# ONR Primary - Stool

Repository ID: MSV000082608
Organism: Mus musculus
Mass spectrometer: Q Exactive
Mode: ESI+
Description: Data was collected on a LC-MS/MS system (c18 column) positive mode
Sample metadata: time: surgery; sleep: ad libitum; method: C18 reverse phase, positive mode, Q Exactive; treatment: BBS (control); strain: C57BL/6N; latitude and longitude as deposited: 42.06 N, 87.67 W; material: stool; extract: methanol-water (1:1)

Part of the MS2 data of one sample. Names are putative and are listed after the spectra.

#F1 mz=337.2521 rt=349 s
mz: 67.0546 y: 43 id: C5H7+
mz: 69.0702 y: 44 id: C5H9+
mz: 79.0543 y: 34 id: C6H7+
mz: 81.0700 y: 142 id: C6H9+
mz: 83.0858 y: 36 id: C6H11+
mz: 93.0701 y: 90 id: C7H9+
mz: 95.0856 y: 134 id: C7H11+
mz: 97.0648 y: 33 id: C6H9O+
mz: 107.0857 y: 120 id: C8H11+
mz: 109.1012 y: 85 id: C8H13+
mz: 119.0853 y: 33 id: C9H11+
mz: 121.1011 y: 147 id: C9H13+
mz: 133.1014 y: 100 id: C10H13+
mz: 135.1168 y: 42 id: C10H15+
mz: 143.0855 y: 38 id: C11H11+
mz: 145.1011 y: 39 id: C11H13+
mz: 147.1168 y: 43 id: C11H15+
mz: 149.0962 y: 36 id: C10H13O+
mz: 157.1015 y: 82 id: C12H13+
mz: 159.1169 y: 114 id: C12H15+
mz: 171.1173 y: 46 id: C13H15+
mz: 173.1323 y: 79 id: C13H17+
mz: 185.1329 y: 44 id: C14H17+
mz: 199.1480 y: 43 id: C15H19+
mz: 211.1487 y: 98 id: C16H19+
mz: 212.1525 y: 34
mz: 213.1631 y: 196 id: C16H21+
mz: 223.1481 y: 84 id: C17H19+
mz: 225.1633 y: 43 id: C17H21+
mz: 227.1450 y: 67
mz: 237.1634 y: 33 id: C18H21+
mz: 241.1589 y: 37 id: C17H21O+ (C7H12 lost)
mz: 267.2108 y: 82 id: C20H27+ (C4H6O lost)
mz: 319.2421 y: 186 id: C24H31+ (H2O lost)
mz: 320.2467 y: 117
mz: 337.2532 y: 1000 id: C24H33O+ (precursor)
#F2 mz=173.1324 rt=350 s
mz: 67.0545 y: 21
mz: 90.9031 y: 121
mz: 98.9841 y: 53
mz: 105.0697 y: 57 id: C8H9+ (C5H8 lost)
mz: 117.0696 y: 56 id: C9H9+ (C4H8 lost)
mz: 119.0855 y: 96 id: C9H11+ (C4H6 lost)
mz: 122.0190 y: 57
mz: 131.0854 y: 601 id: C10H11+ (C3H6 lost)
mz: 131.9298 y: 117
mz: 132.0805 y: 18
mz: 132.0891 y: 20
mz: 143.0853 y: 23
mz: 144.0932 y: 23
mz: 145.1012 y: 239 id: C11H13+ (C2H4 lost)
mz: 146.0598 y: 49
mz: 149.9404 y: 272
mz: 150.0144 y: 104
mz: 158.1090 y: 128 id: C12H14+•
mz: 173.1324 y: 1000 id: C13H17+ (precursor)
#F3 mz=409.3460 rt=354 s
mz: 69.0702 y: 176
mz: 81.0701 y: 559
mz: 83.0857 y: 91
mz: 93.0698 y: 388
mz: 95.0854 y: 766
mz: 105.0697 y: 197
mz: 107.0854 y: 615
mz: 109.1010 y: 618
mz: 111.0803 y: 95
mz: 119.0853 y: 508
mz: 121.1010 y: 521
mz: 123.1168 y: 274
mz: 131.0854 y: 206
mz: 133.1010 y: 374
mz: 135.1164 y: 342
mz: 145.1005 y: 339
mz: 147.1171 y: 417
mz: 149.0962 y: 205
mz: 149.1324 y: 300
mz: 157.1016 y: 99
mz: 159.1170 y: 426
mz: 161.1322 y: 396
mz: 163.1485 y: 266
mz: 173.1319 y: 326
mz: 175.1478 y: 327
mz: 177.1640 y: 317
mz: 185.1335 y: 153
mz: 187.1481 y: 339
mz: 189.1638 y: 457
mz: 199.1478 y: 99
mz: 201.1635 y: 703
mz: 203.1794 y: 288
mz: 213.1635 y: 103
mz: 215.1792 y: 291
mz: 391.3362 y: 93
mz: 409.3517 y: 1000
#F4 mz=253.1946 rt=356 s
mz: 55.0547 y: 39 id: C4H7+
mz: 56.0499 y: 69
mz: 67.0546 y: 43 id: C5H7+
mz: 81.0698 y: 43 id: C6H9+
mz: 83.0858 y: 38 id: C6H11+
mz: 95.0856 y: 143 id: C7H11+
mz: 117.0702 y: 50 id: C9H9+
mz: 155.0853 y: 191 id: C12H11+ (C7H14 lost)
mz: 159.1169 y: 170 id: C12H15+ (C7H10 lost)
mz: 169.1013 y: 50 id: C13H13+ (C6H12 lost)
mz: 173.1323 y: 44 id: C13H17+ (C6H8 lost)
mz: 183.1170 y: 30 id: C14H15+ (C5H10 lost)
mz: 185.1300 y: 47
mz: 197.1324 y: 146 id: C15H17+ (C4H8 lost)
mz: 211.1483 y: 303 id: C16H19+ (C3H6 lost)
mz: 240.0736 y: 34
mz: 253.1949 y: 1000 id: C19H25+ (precursor)
#F5 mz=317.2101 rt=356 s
mz: 69.0701 y: 30 id: C5H9+
mz: 69.9286 y: 30
mz: 79.0358 y: 29
mz: 81.0700 y: 68 id: C6H9+
mz: 95.0856 y: 40 id: C7H11+
mz: 98.9837 y: 42
mz: 105.0698 y: 33 id: C8H9+
mz: 109.0280 y: 38 id: C6H5O2+
mz: 109.1009 y: 59 id: C8H13+
mz: 119.0850 y: 48 id: C9H11+
mz: 123.1168 y: 48 id: C9H15+
mz: 131.0849 y: 42 id: C10H11+
mz: 133.1000 y: 30
mz: 149.0957 y: 352 id: C10H13O+
mz: 158.9073 y: 31
mz: 163.1114 y: 40 id: C11H15O+
mz: 176.0387 y: 39
mz: 204.2450 y: 37
mz: 229.9857 y: 40
mz: 230.2859 y: 40
mz: 232.0811 y: 38
mz: 271.2078 y: 61
mz: 317.2108 y: 1000 id: C20H29O3+ (precursor)
#F6 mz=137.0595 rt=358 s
mz: 67.0546 y: 25 id: C5H7+ (C3H2O2 lost)
mz: 69.0338 y: 13 id: C4H5O+ (C4H4O lost)
mz: 70.9421 y: 6
mz: 79.0544 y: 38 id: C6H7+ (C2H2O2 lost)
mz: 81.0700 y: 131 id: C6H9+ (C2O2 lost)
mz: 91.0542 y: 18 id: C7H7+ (CH2O2 lost)
mz: 95.0491 y: 6
mz: 95.0854 y: 45
mz: 109.0647 y: 180 id: C7H9O+ (CO lost)
mz: 137.0596 y: 1000 id: C8H9O2+ (precursor)
#F7 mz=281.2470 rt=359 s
mz: 55.0547 y: 283 id: C4H7+
mz: 57.0703 y: 443 id: C4H9+
mz: 67.0545 y: 509 id: C5H7+
mz: 69.0702 y: 571 id: C5H9+
mz: 71.0857 y: 585 id: C5H11+
mz: 79.0543 y: 171 id: C6H7+
mz: 81.0699 y: 1000 id: C6H9+
mz: 83.0855 y: 676 id: C6H11+
mz: 85.0648 y: 68 id: C5H9O+
mz: 85.1011 y: 97 id: C6H13+
mz: 91.0543 y: 71 id: C7H7+
mz: 93.0697 y: 291 id: C7H9+
mz: 95.0853 y: 964 id: C7H11+
mz: 97.1012 y: 446 id: C7H13+
mz: 105.0697 y: 154 id: C8H9+
mz: 107.0858 y: 276 id: C8H11+
mz: 109.1010 y: 652 id: C8H13+
mz: 110.1043 y: 59
mz: 111.0801 y: 90 id: C7H11O+
mz: 111.1168 y: 163 id: C8H15+
mz: 119.0854 y: 236 id: C9H11+
mz: 121.1012 y: 237 id: C9H13+
mz: 123.1167 y: 320 id: C9H15+
mz: 133.1011 y: 255 id: C10H13+
mz: 135.1165 y: 224 id: C10H15+
mz: 137.1322 y: 78 id: C10H17+
mz: 141.1276 y: 84 id: C9H17O+
mz: 147.1165 y: 205 id: C11H15+
mz: 149.1326 y: 175 id: C11H17+
mz: 155.1432 y: 211 id: C10H19O+
mz: 161.1329 y: 92
mz: 245.2268 y: 202 id: C18H29+ (2 H2O lost)
mz: 249.1500 y: 75
mz: 258.1558 y: 82
mz: 263.2369 y: 86 id: C18H31O+ (H2O lost)
mz: 281.2477 y: 187 id: C18H33O2+ (precursor)
#F8 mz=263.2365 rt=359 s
mz: 55.0547 y: 48 id: C4H7+
mz: 57.0703 y: 108 id: C4H9+
mz: 67.0545 y: 351 id: C5H7+
mz: 69.0702 y: 171 id: C5H9+
mz: 71.0857 y: 103 id: C5H11+
mz: 79.0543 y: 118 id: C6H7+
mz: 81.0699 y: 536 id: C6H9+
mz: 83.0857 y: 113 id: C6H11+
mz: 85.0649 y: 48 id: C5H9O+
mz: 91.0541 y: 88 id: C7H7+
mz: 93.0699 y: 237 id: C7H9+
mz: 95.0854 y: 682 id: C7H11+
mz: 97.0647 y: 42 id: C6H9O+
mz: 97.1008 y: 41 id: C7H13+
mz: 105.0698 y: 131 id: C8H9+
mz: 107.0854 y: 153 id: C8H11+
mz: 109.1011 y: 417 id: C8H13+
mz: 119.0856 y: 171 id: C9H11+
mz: 121.1008 y: 314 id: C9H13+
mz: 123.1167 y: 215 id: C9H15+
mz: 133.1009 y: 282 id: C10H13+
mz: 135.1169 y: 175 id: C10H15+
mz: 137.1324 y: 89 id: C10H17+
mz: 147.1161 y: 216 id: C11H15+
mz: 149.1322 y: 197 id: C11H17+
mz: 151.1114 y: 44 id: C10H15O+
mz: 161.1325 y: 149 id: C12H17+
mz: 163.1480 y: 130 id: C12H19+
mz: 173.1331 y: 37
mz: 175.1479 y: 133 id: C13H19+ (C5H12O lost)
mz: 189.1636 y: 94 id: C14H21+ (C4H10O lost)
mz: 217.0392 y: 52
mz: 217.1594 y: 44
mz: 245.2263 y: 571 id: C18H29+ (H2O lost)
mz: 246.2305 y: 39
mz: 263.2365 y: 1000 id: C18H31O+ (precursor)
#F9 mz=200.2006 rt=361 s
mz: 55.0546 y: 19 id: C4H7+
mz: 57.0704 y: 86 id: C4H9+
mz: 69.0701 y: 30 id: C5H9+
mz: 71.0859 y: 19 id: C5H11+
mz: 74.0607 y: 16 id: C3H8NO+
mz: 74.0966 y: 218 id: C4H12N+
mz: 74.9982 y: 16
mz: 76.9333 y: 16
mz: 80.8676 y: 19
mz: 81.0698 y: 21 id: C6H9+
mz: 83.0854 y: 73 id: C6H11+
mz: 88.0756 y: 154 id: C4H10NO+
mz: 100.0755 y: 73 id: C5H10NO+
mz: 102.0912 y: 76 id: C5H12NO+ (C7H14 lost)
mz: 107.0853 y: 27 id: C8H11+ (C4H15NO lost)
mz: 109.1008 y: 19 id: C8H13+ (C4H13NO lost)
mz: 116.1068 y: 32 id: C6H14NO+ (C6H12 lost)
mz: 117.9593 y: 83
mz: 131.0852 y: 16
mz: 135.9691 y: 23
mz: 143.0856 y: 22
mz: 145.1008 y: 105
mz: 149.1321 y: 21
mz: 155.9742 y: 19
mz: 157.1011 y: 66
mz: 158.1540 y: 22 id: C9H20NO+ (C3H6 lost)
mz: 159.1166 y: 112
mz: 171.1168 y: 26
mz: 173.1324 y: 29
mz: 200.2006 y: 1000 id: C12H26NO+ (precursor)
#F10 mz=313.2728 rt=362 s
mz: 55.0547 y: 473 id: C4H7+
mz: 57.0703 y: 409 id: C4H9+
mz: 67.0546 y: 379 id: C5H7+
mz: 69.0701 y: 921 id: C5H9+
mz: 71.0859 y: 371 id: C5H11+
mz: 81.0700 y: 757 id: C6H9+
mz: 83.0855 y: 938 id: C6H11+
mz: 85.1011 y: 136 id: C6H13+
mz: 93.0702 y: 231 id: C7H9+
mz: 95.0855 y: 870 id: C7H11+
mz: 97.1011 y: 1000 id: C7H13+
mz: 107.0858 y: 142 id: C8H11+
mz: 109.1012 y: 664 id: C8H13+
mz: 111.0801 y: 87 id: C7H11O+
mz: 111.1168 y: 358 id: C8H15+
mz: 119.0857 y: 233 id: C9H11+
mz: 121.1013 y: 458 id: C9H13+
mz: 123.1169 y: 358 id: C9H15+
mz: 125.0964 y: 74 id: C8H13O+
mz: 125.1324 y: 117 id: C9H17+
mz: 133.1012 y: 253 id: C10H13+
mz: 135.1170 y: 272 id: C10H15+
mz: 147.1170 y: 235 id: C11H15+
mz: 149.1324 y: 318 id: C11H17+
mz: 151.1124 y: 104 id: C10H15O+
mz: 161.1327 y: 267 id: C12H17+
mz: 163.1482 y: 238 id: C12H19+
mz: 165.1637 y: 72 id: C12H21+
mz: 167.1433 y: 101 id: C11H19O+
mz: 175.1480 y: 114
mz: 189.1631 y: 78
mz: 192.9101 y: 77
mz: 245.2271 y: 326 id: C18H29+ (CH8O3 lost)
mz: 248.9006 y: 313
mz: 263.2362 y: 400 id: C18H31O+ (CH6O2 lost)
mz: 313.2727 y: 363 id: C19H37O3+ (precursor)
#F11 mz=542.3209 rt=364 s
mz: 86.0965 y: 178 id: C5H12N+
mz: 104.1069 y: 1000 id: C5H14NO+
mz: 105.1104 y: 30
mz: 146.9815 y: 172 id: C2H5NaO4P+
mz: 337.2734 y: 45 id: C21H37O3+
mz: 483.2478 y: 353 id: C23H41NaO7P+ (C3H9N lost)
mz: 484.2540 y: 45
mz: 542.3206 y: 52 id: C26H50NNaO7P+ (precursor)
#F12 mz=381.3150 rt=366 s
mz: 53.9690 y: 18
mz: 64.0107 y: 25
mz: 69.0702 y: 112 id: C5H9+
mz: 71.0858 y: 28 id: C5H11+
mz: 81.0701 y: 121 id: C6H9+
mz: 93.0699 y: 35 id: C7H9+
mz: 95.0854 y: 135 id: C7H11+
mz: 97.1009 y: 27 id: C7H13+
mz: 105.0700 y: 34 id: C8H9+
mz: 107.0856 y: 42 id: C8H11+
mz: 109.1012 y: 123 id: C8H13+
mz: 119.0858 y: 37 id: C9H11+
mz: 121.1010 y: 31 id: C9H13+
mz: 123.1171 y: 28 id: C9H15+
mz: 133.1013 y: 47 id: C10H13+
mz: 135.1172 y: 34 id: C10H15+
mz: 137.1329 y: 34 id: C10H17+
mz: 145.1014 y: 97 id: C11H13+
mz: 147.1169 y: 41 id: C11H15+
mz: 159.1171 y: 44 id: C12H15+
mz: 171.1164 y: 42 id: C13H15+
mz: 173.1324 y: 50 id: C13H17+
mz: 187.1471 y: 44 id: C14H19+
mz: 199.1482 y: 32 id: C15H19+
mz: 201.2590 y: 27
mz: 255.2110 y: 33 id: C19H27+
mz: 262.2520 y: 41
mz: 269.1919 y: 47
mz: 269.2236 y: 33
mz: 283.2059 y: 32 id: C20H27O+ (C7H14 lost)
mz: 363.3056 y: 102 id: C27H39+ (H2O lost)
mz: 381.3152 y: 1000 id: C27H41O+ (precursor)
#F13 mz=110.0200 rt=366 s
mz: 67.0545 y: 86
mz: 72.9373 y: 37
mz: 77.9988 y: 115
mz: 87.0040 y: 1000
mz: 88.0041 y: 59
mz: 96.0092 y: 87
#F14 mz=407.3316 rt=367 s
mz: 67.0545 y: 87 id: C5H7+
mz: 81.0698 y: 337 id: C6H9+
mz: 93.0699 y: 176 id: C7H9+
mz: 95.0854 y: 500 id: C7H11+
mz: 105.0699 y: 100 id: C8H9+
mz: 107.0854 y: 264 id: C8H11+
mz: 108.0440 y: 142
mz: 109.1013 y: 322 id: C8H13+
mz: 119.0857 y: 250 id: C9H11+
mz: 121.1010 y: 201 id: C9H13+
mz: 123.1170 y: 198 id: C9H15+
mz: 133.1010 y: 264 id: C10H13+
mz: 135.1166 y: 82 id: C10H15+
mz: 145.1010 y: 256 id: C11H13+
mz: 147.1168 y: 318 id: C11H15+
mz: 149.1324 y: 249 id: C11H17+
mz: 157.1012 y: 319 id: C12H13+
mz: 159.1170 y: 429 id: C12H15+
mz: 161.1325 y: 235 id: C12H17+
mz: 163.1480 y: 178 id: C12H19+
mz: 173.1318 y: 365 id: C13H17+
mz: 175.1482 y: 201 id: C13H19+
mz: 177.1638 y: 263 id: C13H21+
mz: 187.1480 y: 214 id: C14H19+
mz: 189.1637 y: 309 id: C14H21+
mz: 199.1481 y: 240 id: C15H19+
mz: 201.1638 y: 232 id: C15H21+
mz: 213.1644 y: 187 id: C16H21+
mz: 217.1586 y: 220 id: C15H21O+
mz: 231.1746 y: 73 id: C16H23O+
mz: 241.1955 y: 165 id: C18H25+
mz: 267.2103 y: 112 id: C20H27+
mz: 325.2522 y: 84 id: C23H33O+ (C6H10 lost)
mz: 337.2514 y: 68 id: C24H33O+ (C5H10 lost)
mz: 349.2899 y: 89 id: C26H37+ (C3H6O lost)
mz: 407.3307 y: 1000 id: C29H43O+ (precursor)
#F15 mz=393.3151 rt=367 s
mz: 81.0699 y: 171 id: C6H9+
mz: 93.0696 y: 113 id: C7H9+
mz: 95.0854 y: 225 id: C7H11+
mz: 105.0697 y: 141 id: C8H9+
mz: 107.0854 y: 244 id: C8H11+
mz: 109.1011 y: 276 id: C8H13+
mz: 119.0854 y: 180 id: C9H11+
mz: 121.1009 y: 197 id: C9H13+
mz: 123.1167 y: 96 id: C9H15+
mz: 133.1010 y: 107 id: C10H13+
mz: 135.1167 y: 143 id: C10H15+
mz: 143.0854 y: 65 id: C11H11+
mz: 145.1012 y: 205 id: C11H13+
mz: 147.1166 y: 214 id: C11H15+
mz: 149.1324 y: 179 id: C11H17+
mz: 157.1010 y: 114 id: C12H13+
mz: 159.1168 y: 123 id: C12H15+
mz: 161.1326 y: 172 id: C12H17+
mz: 163.1477 y: 272 id: C12H19+
mz: 171.1163 y: 130 id: C13H15+
mz: 173.1326 y: 180 id: C13H17+
mz: 175.1482 y: 103 id: C13H19+
mz: 177.1633 y: 70 id: C13H21+
mz: 183.1164 y: 87 id: C14H15+
mz: 185.1325 y: 159 id: C14H17+
mz: 187.1476 y: 135 id: C14H19+
mz: 199.1485 y: 122 id: C15H19+
mz: 201.1633 y: 85 id: C15H21+
mz: 203.1426 y: 69 id: C14H19O+
mz: 213.1636 y: 106 id: C16H21+
mz: 253.1944 y: 196 id: C19H25+
mz: 267.2101 y: 144 id: C20H27+
mz: 279.2091 y: 73
mz: 293.2255 y: 212 id: C22H29+
mz: 375.3036 y: 240 id: C28H39+ (H2O lost)
mz: 393.3144 y: 1000 id: C28H41O+ (precursor)
#F16 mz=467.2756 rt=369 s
mz: 67.0546 y: 51 id: C5H7+
mz: 69.0702 y: 56 id: C5H9+
mz: 81.0701 y: 106 id: C6H9+
mz: 83.0857 y: 55 id: C6H11+
mz: 95.0855 y: 119 id: C7H11+
mz: 97.1010 y: 51 id: C7H13+
mz: 98.9841 y: 523 id: H4O4P+
mz: 104.1070 y: 52
mz: 109.1012 y: 70 id: C8H13+
mz: 155.0102 y: 1000 id: C3H8O5P+
mz: 173.0208 y: 269 id: C3H10O6P+
mz: 229.0475 y: 87 id: C6H14O7P+
#F17 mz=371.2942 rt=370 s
mz: 55.0548 y: 62 id: C4H7+
mz: 67.0545 y: 44 id: C5H7+
mz: 69.0701 y: 73 id: C5H9+
mz: 81.0703 y: 209 id: C6H9+
mz: 83.0859 y: 78 id: C6H11+
mz: 95.0853 y: 331 id: C7H11+
mz: 105.0704 y: 91 id: C8H9+
mz: 105.9262 y: 42
mz: 107.0859 y: 177 id: C8H11+
mz: 109.1010 y: 282 id: C8H13+
mz: 115.0757 y: 78 id: C6H11O2+
mz: 119.0856 y: 135 id: C9H11+
mz: 121.0038 y: 42
mz: 121.1015 y: 167 id: C9H13+
mz: 131.0860 y: 46 id: C10H11+
mz: 133.1016 y: 201 id: C10H13+
mz: 135.1174 y: 226 id: C10H15+
mz: 145.1016 y: 59 id: C11H13+
mz: 147.1175 y: 248 id: C11H15+
mz: 149.1333 y: 204 id: C11H17+
mz: 159.1176 y: 62 id: C12H15+
mz: 161.1331 y: 261 id: C12H17+
mz: 163.1490 y: 74
mz: 173.1332 y: 46 id: C13H17+
mz: 175.1487 y: 158 id: C13H19+
mz: 187.1495 y: 68
mz: 189.1278 y: 44 id: C13H17O+
mz: 189.1636 y: 49 id: C14H21+
mz: 195.1383 y: 46 id: C12H19O2+
mz: 201.1649 y: 75
mz: 209.1535 y: 62 id: C13H21O2+
mz: 215.1804 y: 222
mz: 261.1844 y: 65 id: C17H25O2+
mz: 275.2009 y: 89 id: C18H27O2+ (C7H12 lost)
mz: 278.1936 y: 43
mz: 371.2941 y: 1000 id: C25H39O2+ (precursor)
#F18 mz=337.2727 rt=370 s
mz: 55.0547 y: 260 id: C4H7+
mz: 57.0338 y: 56 id: C3H5O+
mz: 57.0703 y: 51 id: C4H9+
mz: 67.0545 y: 521 id: C5H7+
mz: 69.0701 y: 319 id: C5H9+
mz: 71.0858 y: 41 id: C5H11+
mz: 79.0543 y: 179 id: C6H7+
mz: 81.0699 y: 728 id: C6H9+
mz: 83.0856 y: 267 id: C6H11+
mz: 85.0648 y: 33 id: C5H9O+
mz: 91.0543 y: 108 id: C7H7+
mz: 93.0699 y: 238 id: C7H9+
mz: 95.0854 y: 674 id: C7H11+
mz: 97.1010 y: 121 id: C7H13+
mz: 99.0802 y: 32 id: C6H11O+
mz: 105.0697 y: 136 id: C8H9+
mz: 107.0853 y: 219 id: C8H11+
mz: 109.0650 y: 31 id: C7H9O+
mz: 109.1012 y: 367 id: C8H13+
mz: 111.0805 y: 28
mz: 111.1165 y: 31 id: C8H15+
mz: 119.0856 y: 103 id: C9H11+
mz: 121.1010 y: 165 id: C9H13+
mz: 123.1167 y: 160 id: C9H15+
mz: 133.1012 y: 125 id: C10H13+
mz: 135.1169 y: 104 id: C10H15+
mz: 137.1324 y: 52 id: C10H17+
mz: 147.1165 y: 105 id: C11H15+
mz: 149.1324 y: 58 id: C11H17+
mz: 161.1326 y: 39 id: C12H17+
mz: 163.1484 y: 50 id: C12H19+
mz: 175.1475 y: 30 id: C13H19+
mz: 245.2267 y: 37 id: C18H29+ (C3H8O3 lost)
mz: 263.2347 y: 39
mz: 331.8184 y: 30
mz: 337.2730 y: 1000 id: C21H37O3+ (precursor)

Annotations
F1 (337.2521): Composition C24H33O+; not identified further.
F2 (173.1324): Composition C13H17+; not identified further.
Candidates for C13H18O [M+H-H2O]+, with the chance of each: 4,6,7-trimethyl-1,2,3,4-tetrahydronaphthalen-1-ol, Cc1cc2c(cc1C)C(O)CCC2C, p=10% | 2,2,4,7-tetramethyl-1,3-dihydroinden-1-ol, Cc1ccc(C)c2c1CC(C)(C)C2O, p=4% | none of these, p=86%
F3 (409.3460): Not annotated.
F4 (253.1946): Composition C19H25+; not identified further.
F5 (317.2101): Composition C20H29O3+; not identified further.
Candidates for C20H28O3 [M+H]+, with the chance of each: Cinerin i, CC=CCC1=C(C)C(OC(=O)C2C(C=C(C)C)C2(C)C)CC1=O, p=29% | none of these, p=71%
F6 (137.0595): Composition C8H9O2+; not identified further.
F7 (281.2470): Composition C18H33O2+; not identified further.
F8 (263.2365): Composition C18H31O+; not identified further.
F9 (200.2006): C12H26NO+; most likely C12H25NO as [M+H]+. No structure assigned.
Candidates for C12H25NO [M+H]+, with the chance of each: N,N-diethyloctanamide, CCCCCCCC(=O)N(CC)CC, p=38% | Dodecanamide, CCCCCCCCCCCC(N)=O, p=7% | none of these, p=55%
F10 (313.2728): Composition C19H37O3+; not identified further.
F11 (542.3209): C26H50NNaO7P+; most likely C26H50NO7P as [M+Na]+. No structure assigned.
F12 (381.3150): Composition C27H41O+; not identified further.
F13 (110.0200): No confident match or formula.
F14 (407.3316): Composition C29H43O+; not identified further.
F15 (393.3151): Composition C28H41O+; not identified further.
F16 (467.2756): Composition C22H44O8P+; not identified further.
F17 (371.2942): Composition C25H39O2+; not identified further.
F18 (337.2727): Composition C21H37O3+; not identified further.
